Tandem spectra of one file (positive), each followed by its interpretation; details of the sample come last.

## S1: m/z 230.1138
230.1140:100[C9H16N3O4+ precursor] 184.1082:69[C8H14N3O2+ (CH2O2 lost)] 127.0858:28[C6H11N2O+] 99.0914:25[C5H11N2+] 84.0792:23 141.0653:22[C6H9N2O2+ (C3H7NO2 lost)] 211.1456:18 159.0748:16 138.1041:14 212.1039:14[C9H14N3O3+ (H2O lost)] 112.0780:13 139.0871:11[C7H11N2O+ (C2H5NO3 lost)] 183.1500:11 113.0718:10[C5H9N2O+] 166.0992:8 115.0861:8[C5H11N2O+] 97.0759:7[C5H9N2+] 99.0180:7[C3H3N2O2+] 142.0755:7 80.0501:7[C5H6N+] 129.1029:7[C6H13N2O+] 90.0552:7[C3H8NO2+] 97.0396:6[C4H5N2O+] 85.0798:5 114.0386:5 228.1746:5 114.0505:4 155.0806:4[C7H11N2O2+ (C2H5NO2 lost)]
-> Likely formula C9H15N3O4 ([M+H]+, ion C9H16N3O4+). (p = 0.74). Elutes at 56 s.
Ranked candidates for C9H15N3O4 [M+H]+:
  C=C(NC(=O)C(C)N)C(=O)NC(C)C(=O)O (in silico) 10%
  other 90%

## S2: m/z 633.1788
633.1788:100[C28H34NaO15+ precursor] 331.1003:17 303.0858:10[C16H15O6+] 304.0900:5 631.1583:5 85.0276:5[C4H5O2+] 325.0691:4 483.1145:4[C21H23O13+] 120.0778:4 337.0618:3 153.0186:3[C7H5O4+] 332.0991:2 136.0773:2 484.1183:2 487.1101:2[C20H23O14+] 86.0956:2 305.0878:2 377.0586:2 129.0523:2[C4H10NaO3+] 425.2558:2 622.0349:2 129.1041:1 401.0607:1 155.0816:1 215.1340:1 200.1395:1 284.1218:1 397.2025:1[C24H29O5+]
-> Ion formula C28H34NaO15+; adduct and structure open. (p = 1.00). Elutes at 171 s.
Ranked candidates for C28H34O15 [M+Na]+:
  Hesperidin, COc1ccc(C2CC(=O)c3c(O)cc(OC4OC(COC5OC(C)C(O)C(O)C5O)C(O)C(O)C4O)cc3O2)cc1O 8%
  Neohesperidin, COc1ccc(C2CC(=O)c3c(O)cc(OC4OC(CO)C(O)C(O)C4OC4OC(C)C(O)C(O)C4O)cc3O2)cc1O 5%
  other 87%

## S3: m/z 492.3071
184.0719:100[C9H12O4+•] 337.2691:17 149.1288:12 161.1283:12 437.2603:10 239.1395:10[C10H24O4P+] 373.1757:10 357.2878:10 259.1733:9 431.2378:9 235.1731:9 374.8678:9 453.2388:9 330.1215:9 86.0954:8 218.8832:8 350.2717:8 413.2431:8[C22H38O5P+ (C2H9NO2 lost)] 135.0790:7 492.3013:7 449.2611:7 104.1058:6 213.0304:6[C9H10O4P+] 251.8251:6 205.0827:6 229.9142:6 290.9409:6 163.9216:5
-> LPC 16:2, C24H46NO7P, [M+H]+; lysophosphatidylcholine by its class-specific fragments. Elutes at 365 s.

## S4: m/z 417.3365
357.2772:100[C24H37O2+ (C3H8O lost)] 121.0993:41 161.1315:39[C12H17+] 215.1830:38 229.1989:34 133.1021:33[C10H13+] 119.0850:30[C9H11+] 95.0854:30[C7H11+] 243.2120:29[C18H27+] 149.1354:27 303.2328:27[C20H31O2+] 81.0689:26[C6H9+] 109.1022:26 235.1730:21 399.3237:21[C27H43O2+ (H2O lost)] 122.1030:20 163.1455:19 105.0695:19[C8H9+] 339.2699:19[C24H35O+ (C3H10O2 lost)] 321.2567:18[C24H33+ (C3H12O3 lost)] 358.2813:17 249.1875:16 187.1458:16 175.1470:15 201.1632:15[C15H21+] 147.1152:15 261.1912:14 263.1944:14
-> Ion formula C27H45O3+; adduct and structure open. Likely class: Steroids and steroid derivatives. (p = 0.99). Elutes at 415 s.

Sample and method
Organism: Gardnerella vaginalis
MS platform: maXis
This injection: medium: fecal culture medium with bile salts; material: bacterial culture; time: 72 h anaerobic incubation; extract: methanol; method: polar C18 reverse phase, positive ESI, maXis Q-ToF; strain: Gardnerella vaginalis JCP8108
Data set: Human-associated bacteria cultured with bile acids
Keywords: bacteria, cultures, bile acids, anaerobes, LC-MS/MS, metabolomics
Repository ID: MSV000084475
